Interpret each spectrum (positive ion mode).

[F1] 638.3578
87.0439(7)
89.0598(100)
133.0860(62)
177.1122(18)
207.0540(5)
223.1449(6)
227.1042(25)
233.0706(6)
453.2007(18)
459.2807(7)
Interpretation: Likely formula C26H52O16 ([M+NH4]+, ion C26H56NO16+). Likely class: Organooxygen compounds. (p = 0.94). Elutes at 156 s.
Chance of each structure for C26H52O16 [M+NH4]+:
OCCOCCOCCOCCOCCOCCOCCOCCOCCOCCOC1OC(CO)C(O)C(O)C1O (in silico): 18%
OCCOCCOCCOCCOCCOCCOCCOCCOCCOCCOCC1OC(O)C(O)C(O)C1O: 4%
other: 78%
Peaks:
459.2807 = C20H43O11+ loss of C6H13NO5
177.1122 = C8H17O4+
89.0598 = C4H9O2+
87.0439 = C4H7O2+

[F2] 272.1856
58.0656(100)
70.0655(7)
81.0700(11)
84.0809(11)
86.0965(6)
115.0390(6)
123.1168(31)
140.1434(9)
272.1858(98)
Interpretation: Likely formula C14H25NO4 ([M+H]+, ion C14H26NO4+). Likely class: Fatty Acyls. (p = 0.94). Elutes at 138 s.
Chance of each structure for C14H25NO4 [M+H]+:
COC(=O)CCC(=O)OC1CC(C)(C)NC(C)(C)C1: 25%
CC1(C)CC(OC(=O)CCCC(=O)O)CC(C)(C)N1: 23%
CC(CC(=O)OC1CC(C)(C)NC(C)(C)C1)C(=O)O: 4%
other: 48%
Peaks:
272.1858 = C14H26NO4+ precursor
140.1434 = C9H18N+ loss of C5H8O4
123.1168 = C9H15+ loss of C5H11NO4
115.0390 = C5H7O3+ loss of C9H19NO
86.0965 = C5H12N+ loss of C9H14O4
84.0809 = C5H10N+ loss of C9H16O4
81.0700 = C6H9+ loss of C8H17NO4
70.0655 = C4H8N+
58.0656 = C3H8N+

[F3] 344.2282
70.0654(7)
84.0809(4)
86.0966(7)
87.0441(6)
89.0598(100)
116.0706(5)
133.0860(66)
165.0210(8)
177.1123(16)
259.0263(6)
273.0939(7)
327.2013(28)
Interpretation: [M+NH4]+ of C14H30O8: heptaethylene glycol, OCCOCCOCCOCCOCCOCCOCCO. (p = 0.93). Elutes at 151 s.
Chance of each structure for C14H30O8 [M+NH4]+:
heptaethylene glycol, OCCOCCOCCOCCOCCOCCOCCO: 93%
other: 7%
Peaks:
327.2013 = C14H31O8+ loss of NH3
177.1123 = C8H17O4+ (*CCOCCOCCOCCO)
89.0598 = C4H9O2+ (*CCOCCO)
87.0441 = C4H7O2+

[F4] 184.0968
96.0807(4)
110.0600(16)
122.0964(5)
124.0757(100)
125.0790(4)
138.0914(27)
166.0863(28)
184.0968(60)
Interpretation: Likely formula C9H13NO3 ([M+H]+, ion C9H14NO3+). (p = 0.92). Elutes at 135 s.
Chance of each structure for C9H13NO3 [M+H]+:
CC1(C)OC(=O)C2C(=O)NCCC21: 7%
O=C(O)CC12CCCN1C(=O)CC2 (in silico): 4%
other: 89%
Peaks:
184.0968 = C9H14NO3+ precursor
166.0863 = C9H12NO2+ loss of H2O
138.0914 = C8H12NO+ loss of CH2O2
124.0757 = C7H10NO+ loss of C2H4O2
122.0964 = C8H12N+ loss of CH2O3
110.0600 = C6H8NO+ loss of C3H6O2
96.0807 = C6H10N+ loss of C3H4O3

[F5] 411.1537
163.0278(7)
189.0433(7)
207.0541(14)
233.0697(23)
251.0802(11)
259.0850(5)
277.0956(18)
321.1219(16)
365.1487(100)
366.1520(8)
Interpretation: No confident match or formula. Elutes at 125 s.

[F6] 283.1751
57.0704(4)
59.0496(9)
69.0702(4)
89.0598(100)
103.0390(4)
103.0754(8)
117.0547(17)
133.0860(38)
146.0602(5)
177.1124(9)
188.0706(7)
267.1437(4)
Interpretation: Tentative: Hexaethylene glycol (C12H26O7, [M+H]+), OCCOCCOCCOCCOCCOCCO, or a close isomer. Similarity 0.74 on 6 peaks. Elutes at 126 s.
Peaks:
177.1124 = C8H17O4+ loss of C4H10O3
89.0598 = C4H9O2+ loss of C8H18O5

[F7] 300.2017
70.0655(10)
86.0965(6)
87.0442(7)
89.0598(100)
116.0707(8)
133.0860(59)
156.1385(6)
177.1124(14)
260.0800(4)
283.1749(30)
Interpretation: [M+NH4]+ of C12H26O7: Hexaethylene glycol, OCCOCCOCCOCCOCCOCCO. (p = 0.91). Elutes at 115 s.
Chance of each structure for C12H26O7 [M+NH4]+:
Hexaethylene glycol, OCCOCCOCCOCCOCCOCCO: 91%
other: 9%
Peaks:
283.1749 = C12H27O7+ loss of NH3
156.1385 = C9H18NO+ loss of C3H12O6
89.0598 = C4H9O2+ (*CCOCCO)
87.0442 = C4H7O2+

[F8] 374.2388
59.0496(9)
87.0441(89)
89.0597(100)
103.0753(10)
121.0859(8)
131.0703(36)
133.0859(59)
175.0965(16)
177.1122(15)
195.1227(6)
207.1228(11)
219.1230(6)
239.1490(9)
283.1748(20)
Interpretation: Likely formula C15H32O9 ([M+NH4]+, ion C15H36NO9+). Likely class: Organooxygen compounds. (p = 0.94). Elutes at 139 s.
Chance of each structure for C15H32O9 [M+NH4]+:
OCCOCCOCCOCCOCCOCCOCC(O)CO: 16%
other: 84%
Peaks:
283.1748 = C12H27O7+ loss of C3H9NO2
239.1490 = C10H23O6+ loss of C5H13NO3
195.1227 = C8H19O5+ loss of C7H17NO4
177.1122 = C8H17O4+ loss of C7H19NO5
175.0965 = C8H15O4+ loss of C7H21NO5
131.0703 = C6H11O3+
121.0859 = C5H13O3+
103.0753 = C5H11O2+
89.0597 = C4H9O2+
87.0441 = C4H7O2+
59.0496 = C3H7O+

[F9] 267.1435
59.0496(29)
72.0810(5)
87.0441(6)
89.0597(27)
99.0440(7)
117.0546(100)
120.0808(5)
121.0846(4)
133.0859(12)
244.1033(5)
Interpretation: Ion formula C11H23O7+; adduct and structure open. Likely class: Carboxylic acids and derivatives. (p = 1.00). Elutes at 113 s.
Peaks:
117.0546 = C5H9O3+ loss of C6H14O4
99.0440 = C5H7O2+ loss of C6H16O5
89.0597 = C4H9O2+ loss of C7H14O5
87.0441 = C4H7O2+ loss of C7H16O5
59.0496 = C3H7O+

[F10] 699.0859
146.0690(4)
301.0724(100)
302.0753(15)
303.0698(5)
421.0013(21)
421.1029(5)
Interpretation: Not annotated. Elutes at 137 s.

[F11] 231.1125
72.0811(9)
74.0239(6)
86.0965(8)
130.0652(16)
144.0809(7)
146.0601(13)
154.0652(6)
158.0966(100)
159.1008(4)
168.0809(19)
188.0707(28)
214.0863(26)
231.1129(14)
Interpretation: C13H14N2O2, seen as [M+H]+. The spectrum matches Tetrahydroharman-3-carboxylic acid, CC1NC(C(=O)O)Cc2c1[nH]c1ccccc21 (MSI level 2). Compound class: Alkaloids and derivatives / Harmala alkaloids. Elutes at 129 s.
Peaks:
231.1129 = C13H15N2O2+ precursor
214.0863 = C13H12NO2+ loss of NH3
188.0707 = C11H10NO2+ loss of C2H5N
168.0809 = C12H10N+ loss of CH5NO2
158.0966 = C11H12N+ loss of C2H3NO2
154.0652 = C11H8N+ loss of C2H7NO2
146.0601 = C9H8NO+ loss of C4H7NO
144.0809 = C10H10N+ loss of C3H5NO2
130.0652 = C9H8N+ indolylmethyl (quinolinium)
74.0239 = C2H4NO2+ loss of C11H11N

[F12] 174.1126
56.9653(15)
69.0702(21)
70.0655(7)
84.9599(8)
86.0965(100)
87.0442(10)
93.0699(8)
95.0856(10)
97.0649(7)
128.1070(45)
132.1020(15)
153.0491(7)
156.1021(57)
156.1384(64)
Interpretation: Likely formula C8H15NO3 ([M+H]+, ion C8H16NO3+). Likely class: Carboxylic acids and derivatives. (p = 0.93). Elutes at 120 s.
Chance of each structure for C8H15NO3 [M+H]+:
N-acetyl-l-leucine, CC(=O)NC(CC(C)C)C(=O)O: 14%
N-Acetyl-allo-isoleucine, CCC(C)C(NC(C)=O)C(=O)O: 9%
N-acetyl-d-norleucine, CCCCC(NC(C)=O)C(=O)O: 8%
other: 69%
Peaks:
156.1021 = C8H14NO2+ loss of H2O
132.1020 = C6H14NO2+ loss of C2H2O
128.1070 = C7H14NO+ loss of CH2O2
97.0649 = C6H9O+ loss of C2H7NO2
95.0856 = C7H11+ loss of CH5NO3
93.0699 = C7H9+ loss of CH7NO3
87.0442 = C4H7O2+ loss of C4H9NO
86.0965 = C5H12N+ loss of C3H4O3
70.0655 = C4H8N+ loss of C4H8O3
69.0702 = C5H9+ loss of C3H7NO3

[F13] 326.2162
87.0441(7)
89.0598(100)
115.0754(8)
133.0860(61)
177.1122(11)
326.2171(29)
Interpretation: Likely formula C14H28O7 ([M+NH4]+, ion C14H32NO7+). (p = 0.93). Elutes at 155 s.
Chance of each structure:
21-Crown-7, C1COCCOCCOCCOCCOCCOCCO1 as [M+NH4]+: 45%
C=COCCOCCOCCOCCOCCOCCO as [M+NH4]+: 12%
2-methyl-1,3,6,9,12,15,18-heptaoxacycloicosane, CC1OCCOCCOCCOCCOCCOCCO1 as [M+NH4]+: 7%
NCCOCCOCCOCCOCCOCCOCCO as [M+H]+: 3%
other: 33%
Peaks:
326.2171 = C14H32NO7+ precursor
177.1122 = C8H17O4+ loss of C6H15NO3
115.0754 = C6H11O2+
89.0598 = C4H9O2+
87.0441 = C4H7O2+

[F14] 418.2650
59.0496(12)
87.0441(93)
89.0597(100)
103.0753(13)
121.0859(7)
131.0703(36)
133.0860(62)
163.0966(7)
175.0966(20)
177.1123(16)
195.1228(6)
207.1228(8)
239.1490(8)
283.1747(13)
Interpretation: Likely formula C17H36O10 ([M+NH4]+, ion C17H40NO10+). (p = 0.93). Elutes at 152 s.
Peaks:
283.1747 = C12H27O7+ loss of C5H13NO3
239.1490 = C10H23O6+ loss of C7H17NO4
207.1228 = C9H19O5+
195.1228 = C8H19O5+
177.1123 = C8H17O4+
175.0966 = C8H15O4+
163.0966 = C7H15O4+
131.0703 = C6H11O3+
121.0859 = C5H13O3+
103.0753 = C5H11O2+
89.0597 = C4H9O2+
87.0441 = C4H7O2+
59.0496 = C3H7O+

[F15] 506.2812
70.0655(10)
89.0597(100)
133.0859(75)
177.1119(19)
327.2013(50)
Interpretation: Likely formula C20H40O13 ([M+NH4]+, ion C20H44NO13+). Likely class: Organooxygen compounds. (p = 0.96). Elutes at 114 s.
Chance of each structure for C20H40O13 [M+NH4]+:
OCCOCCOCCOCCOCCOCCOCCOC1OC(CO)C(O)C(O)C1O (in silico): 20%
other: 80%
Peaks:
327.2013 = C14H31O8+ loss of C6H13NO5
177.1119 = C8H17O4+
89.0597 = C4H9O2+

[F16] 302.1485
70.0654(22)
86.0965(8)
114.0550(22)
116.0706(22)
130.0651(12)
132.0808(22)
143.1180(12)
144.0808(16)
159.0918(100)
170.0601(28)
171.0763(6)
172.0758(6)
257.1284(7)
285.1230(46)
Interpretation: C16H19N3O3, [M+H]+: trp-pro or an isomer (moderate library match). NC(Cc1c[nH]c2ccccc12)C(=O)N1CCCC1C(=O)O. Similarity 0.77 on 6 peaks. Elutes at 154 s.
Peaks:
285.1230 = C16H17N2O3+ loss of NH3
257.1284 = C15H17N2O2+ loss of CH3NO
170.0601 = C11H8NO+ loss of C5H12N2O2
159.0918 = C10H11N2+ loss of C6H9NO3
144.0808 = C10H10N+ loss of C6H10N2O3
132.0808 = C9H10N+ loss of C7H10N2O3

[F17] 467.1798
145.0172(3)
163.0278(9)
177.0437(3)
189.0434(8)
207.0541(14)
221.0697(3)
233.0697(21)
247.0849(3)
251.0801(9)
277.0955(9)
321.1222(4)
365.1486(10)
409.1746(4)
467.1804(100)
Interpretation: Unknown. Elutes at 156 s.

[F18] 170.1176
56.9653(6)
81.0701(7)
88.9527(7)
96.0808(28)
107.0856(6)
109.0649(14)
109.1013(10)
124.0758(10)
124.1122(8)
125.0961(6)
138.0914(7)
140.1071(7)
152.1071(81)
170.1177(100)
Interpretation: Likely formula C9H15NO2 ([M+H]+, ion C9H16NO2+). (p = 0.81). Elutes at 126 s.
Peaks:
170.1177 = C9H16NO2+ precursor
152.1071 = C9H14NO+ loss of H2O
140.1071 = C8H14NO+ loss of CH2O
138.0914 = C8H12NO+ loss of CH4O
125.0961 = C8H13O+ loss of CH3NO
124.1122 = C8H14N+ loss of CH2O2
124.0758 = C7H10NO+ loss of C2H6O
109.1013 = C8H13+ loss of CH3NO2
109.0649 = C7H9O+ loss of C2H7NO
107.0856 = C8H11+ loss of CH5NO2
96.0808 = C6H10N+ loss of C3H6O2
81.0701 = C6H9+ loss of C3H7NO2

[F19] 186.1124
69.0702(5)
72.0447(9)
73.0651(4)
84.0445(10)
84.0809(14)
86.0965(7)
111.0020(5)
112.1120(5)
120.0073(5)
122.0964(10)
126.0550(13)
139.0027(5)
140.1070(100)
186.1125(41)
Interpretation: Ion formula C9H16NO3+; adduct and structure open. (p = 1.00). Elutes at 149 s.
Peaks:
186.1125 = C9H16NO3+ precursor
140.1070 = C8H14NO+ loss of CH2O2
126.0550 = C6H8NO2+ loss of C3H8O
122.0964 = C8H12N+ loss of CH2O2 + H2O
112.1120 = C7H14N+ loss of C2H2O3
86.0965 = C5H12N+ loss of C4H4O3
84.0809 = C5H10N+ loss of C4H6O3
84.0445 = C4H6NO+ loss of C5H10O2
73.0651 = C4H9O+ loss of C5H7NO2
72.0447 = C3H6NO+ loss of C6H10O2
69.0702 = C5H9+ loss of C4H7NO3

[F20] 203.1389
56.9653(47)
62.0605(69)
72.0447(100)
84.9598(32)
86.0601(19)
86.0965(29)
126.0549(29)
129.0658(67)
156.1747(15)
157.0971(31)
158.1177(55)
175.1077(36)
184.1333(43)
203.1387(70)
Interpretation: Ion formula C9H19N2O3+; adduct and structure open. (p = 0.94). Elutes at 111 s.
Peaks:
203.1387 = C9H19N2O3+ precursor
175.1077 = C7H15N2O3+ loss of C2H4
158.1177 = C8H16NO2+ loss of CH3NO
157.0971 = C7H13N2O2+ loss of C2H6O
129.0658 = C5H9N2O2+ loss of C4H10O
126.0549 = C6H8NO2+ loss of C3H11NO
86.0965 = C5H12N+ loss of C4H7NO3
86.0601 = C4H8NO+ loss of C5H11NO2
72.0447 = C3H6NO+ loss of C6H13NO2
62.0605 = C2H8NO+ loss of C7H11NO2

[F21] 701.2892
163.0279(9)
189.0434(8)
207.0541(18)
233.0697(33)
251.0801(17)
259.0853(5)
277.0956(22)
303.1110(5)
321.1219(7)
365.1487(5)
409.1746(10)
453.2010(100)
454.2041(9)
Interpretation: Not annotated. Elutes at 157 s.

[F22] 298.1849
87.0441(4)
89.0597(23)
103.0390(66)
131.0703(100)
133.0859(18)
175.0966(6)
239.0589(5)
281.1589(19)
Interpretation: Likely formula C12H24O7 ([M+NH4]+, ion C12H28NO7+). (p = 0.96). Elutes at 158 s.
Chance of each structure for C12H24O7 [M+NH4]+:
CCOC(=O)COCCOCCOCCOCCO: 30%
other: 70%
Peaks:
281.1589 = C12H25O7+ loss of NH3
131.0703 = C6H11O3+ loss of C6H17NO4
103.0390 = C4H7O3+ loss of C8H21NO4
89.0597 = C4H9O2+
87.0441 = C4H7O2+

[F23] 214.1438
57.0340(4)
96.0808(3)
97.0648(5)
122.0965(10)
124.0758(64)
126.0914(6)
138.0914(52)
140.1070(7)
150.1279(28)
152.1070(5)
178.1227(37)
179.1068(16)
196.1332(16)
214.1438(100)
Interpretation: Ion formula C11H20NO3+; adduct and structure open. (p = 1.00). Elutes at 140 s.
Peaks:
214.1438 = C11H20NO3+ precursor
196.1332 = C11H18NO2+ loss of H2O
179.1068 = C11H15O2+ loss of H2O + NH3
178.1227 = C11H16NO+ loss of 2 H2O
152.1070 = C9H14NO+ loss of C2H6O2
150.1279 = C10H16N+ loss of CH2O2 + H2O
140.1070 = C8H14NO+ loss of C3H6O2
138.0914 = C8H12NO+ loss of C3H8O2
126.0914 = C7H12NO+ loss of C4H8O2
124.0758 = C7H10NO+ loss of C4H10O2
122.0965 = C8H12N+ loss of C3H8O3
97.0648 = C6H9O+ loss of C5H11NO2
96.0808 = C6H10N+ loss of C5H10O3
57.0340 = C3H5O+ loss of C8H15NO2

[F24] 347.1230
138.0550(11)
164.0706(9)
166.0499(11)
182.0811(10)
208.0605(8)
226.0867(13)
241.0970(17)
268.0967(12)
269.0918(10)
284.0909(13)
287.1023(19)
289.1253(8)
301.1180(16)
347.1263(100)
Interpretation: No confident match or formula. Elutes at 149 s.

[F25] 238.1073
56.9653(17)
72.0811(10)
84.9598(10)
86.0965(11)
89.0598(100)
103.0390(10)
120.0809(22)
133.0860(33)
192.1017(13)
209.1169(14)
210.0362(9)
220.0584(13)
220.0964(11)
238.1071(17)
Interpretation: Ion formula C12H16NO4+; adduct and structure open. (p = 0.96). Elutes at 121 s.
Peaks:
238.1071 = C12H16NO4+ precursor
220.0964 = C12H14NO3+ loss of H2O
192.1017 = C11H14NO2+ loss of CH2O2
120.0809 = C8H10N+ loss of C4H6O4
103.0390 = C4H7O3+ loss of C8H9NO
89.0598 = C4H9O2+ loss of C8H7NO2
86.0965 = C5H12N+ loss of C7H4O4
72.0811 = C4H10N+ loss of C8H6O4

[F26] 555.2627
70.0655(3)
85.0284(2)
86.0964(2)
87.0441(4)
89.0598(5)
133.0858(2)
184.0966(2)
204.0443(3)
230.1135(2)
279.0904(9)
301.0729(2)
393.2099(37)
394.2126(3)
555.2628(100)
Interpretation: Likely formula C22H44O14 ([M+Na]+, ion C22H44NaO14+). Likely class: Organooxygen compounds. This ion alone may not settle the call. (p = 0.92). Elutes at 137 s.
Peaks:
555.2628 = C22H44NaO14+ precursor
393.2099 = C16H34NaO9+ loss of C6H10O5
89.0598 = C4H9O2+
87.0441 = C4H7O2+
85.0284 = C4H5O2+

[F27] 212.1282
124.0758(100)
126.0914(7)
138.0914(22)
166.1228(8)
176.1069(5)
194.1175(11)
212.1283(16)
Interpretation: Ion formula C11H18NO3+; adduct and structure open. (p = 1.00). Elutes at 153 s.
Peaks:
212.1283 = C11H18NO3+ precursor
194.1175 = C11H16NO2+ loss of H2O
176.1069 = C11H14NO+ loss of 2 H2O
166.1228 = C10H16NO+ loss of CH2O2
138.0914 = C8H12NO+ loss of C3H6O2
126.0914 = C7H12NO+ loss of C4H6O2
124.0758 = C7H10NO+ loss of C4H8O2

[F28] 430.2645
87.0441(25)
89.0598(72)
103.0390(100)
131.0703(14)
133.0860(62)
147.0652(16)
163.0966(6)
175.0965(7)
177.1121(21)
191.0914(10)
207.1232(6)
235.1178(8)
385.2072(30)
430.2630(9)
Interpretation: Likely formula C18H36O10 ([M+NH4]+, ion C18H40NO10+). (p = 0.94). Elutes at 143 s.
Chance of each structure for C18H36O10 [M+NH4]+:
CCOC(=O)COCCOCCOCCOCCOCCOCCOCCO: 35%
COC(=O)CCOCCOCCOCCOCCOCCOCCOCCO: 13%
other: 52%
Peaks:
430.2630 = C18H40NO10+ precursor
385.2072 = C16H33O10+ loss of C2H7N
235.1178 = C10H19O6+ loss of C8H21NO4
207.1232 = C9H19O5+
191.0914 = C8H15O5+
177.1121 = C8H17O4+
175.0965 = C8H15O4+
163.0966 = C7H15O4+
147.0652 = C6H11O4+
131.0703 = C6H11O3+
103.0390 = C4H7O3+
89.0598 = C4H9O2+
87.0441 = C4H7O2+

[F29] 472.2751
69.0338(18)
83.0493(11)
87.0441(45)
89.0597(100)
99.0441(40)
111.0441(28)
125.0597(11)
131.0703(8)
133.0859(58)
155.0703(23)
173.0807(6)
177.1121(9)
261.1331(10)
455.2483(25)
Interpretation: Likely formula C20H38O11 ([M+NH4]+, ion C20H42NO11+). (p = 0.97). Elutes at 154 s.
Chance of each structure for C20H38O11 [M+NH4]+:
OCCOCCOCCOCCOC1COC2C(OCCOCCOCCO)COC12 (in silico): 12%
OCCOCCOCCOCCOC=COC=COCCOCCOCCOCCO (in silico): 3%
other: 85%
Peaks:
455.2483 = C20H39O11+ loss of NH3
177.1121 = C8H17O4+
173.0807 = C8H13O4+
155.0703 = C8H11O3+
131.0703 = C6H11O3+
125.0597 = C7H9O2+
111.0441 = C6H7O2+
99.0441 = C5H7O2+
89.0597 = C4H9O2+
87.0441 = C4H7O2+
83.0493 = C5H7O+
69.0338 = C4H5O+

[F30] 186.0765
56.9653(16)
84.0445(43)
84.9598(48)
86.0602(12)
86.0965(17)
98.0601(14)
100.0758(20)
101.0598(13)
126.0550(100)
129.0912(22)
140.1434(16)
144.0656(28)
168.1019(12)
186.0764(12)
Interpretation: Ion formula C8H12NO4+; adduct and structure open. (p = 1.00). Elutes at 116 s.
Chance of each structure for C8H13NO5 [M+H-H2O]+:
CC(=O)NC1C2OCC(O2)C(O)C1O: 16%
other: 84%
Peaks:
186.0764 = C8H12NO4+ precursor
144.0656 = C6H10NO3+ loss of C2H2O
126.0550 = C6H8NO2+ loss of C2H4O2
101.0598 = C5H9O2+ loss of C3H3NO2
100.0758 = C5H10NO+ loss of C3H2O3
98.0601 = C5H8NO+ loss of C3H4O3
86.0965 = C5H12N+ loss of C3O4
86.0602 = C4H8NO+ loss of C4H4O3
84.0445 = C4H6NO+ loss of C4H6O3

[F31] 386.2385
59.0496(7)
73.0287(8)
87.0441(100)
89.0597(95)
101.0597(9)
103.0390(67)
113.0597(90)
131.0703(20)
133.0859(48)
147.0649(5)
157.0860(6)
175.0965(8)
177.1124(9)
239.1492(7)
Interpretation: Likely formula C16H32O9 ([M+NH4]+, ion C16H36NO9+). (p = 0.92). Elutes at 139 s.
Peaks:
239.1492 = C10H23O6+ loss of C6H13NO3
177.1124 = C8H17O4+
175.0965 = C8H15O4+
157.0860 = C8H13O3+
147.0649 = C6H11O4+
131.0703 = C6H11O3+
113.0597 = C6H9O2+
103.0390 = C4H7O3+
101.0597 = C5H9O2+
89.0597 = C4H9O2+
87.0441 = C4H7O2+
73.0287 = C3H5O2+
59.0496 = C3H7O+

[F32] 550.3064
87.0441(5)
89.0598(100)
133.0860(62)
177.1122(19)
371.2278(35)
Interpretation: Likely formula C22H44O14 ([M+NH4]+, ion C22H48NO14+). Likely class: Organooxygen compounds. (p = 0.99). Elutes at 137 s.
Chance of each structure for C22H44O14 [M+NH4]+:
OCCOCCOCCOCCOCCOCCOCCOCCOC1OC(CO)C(O)C(O)C1O (in silico): 20%
other: 80%
Peaks:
371.2278 = C16H35O9+ loss of C6H13NO5
177.1122 = C8H17O4+
89.0598 = C4H9O2+
87.0441 = C4H7O2+

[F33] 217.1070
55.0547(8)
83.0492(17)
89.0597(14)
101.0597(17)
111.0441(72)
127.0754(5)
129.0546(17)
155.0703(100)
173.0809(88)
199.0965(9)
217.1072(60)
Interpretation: Ion formula C10H17O5+; adduct and structure open. (p = 0.99). Elutes at 158 s.
Peaks:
217.1072 = C10H17O5+ precursor
199.0965 = C10H15O4+ loss of H2O
173.0809 = C8H13O4+ loss of C2H4O
155.0703 = C8H11O3+ loss of C2H6O2
129.0546 = C6H9O3+ loss of C4H8O2
127.0754 = C7H11O2+ loss of C3H6O3
111.0441 = C6H7O2+ loss of C4H10O3
101.0597 = C5H9O2+ loss of C5H8O3
89.0597 = C4H9O2+ loss of C6H8O3
83.0492 = C5H7O+ loss of C5H10O4
55.0547 = C4H7+ loss of C6H10O5

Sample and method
Organism: Homo sapiens
Acquired on: Q Exactive
Study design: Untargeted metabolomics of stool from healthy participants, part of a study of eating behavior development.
Method: C18 RP-UHPLC, Q Exactive, positive mode
Extract: ethanol-water (9:1)
Material: stool
Clinical group: healthy
Project: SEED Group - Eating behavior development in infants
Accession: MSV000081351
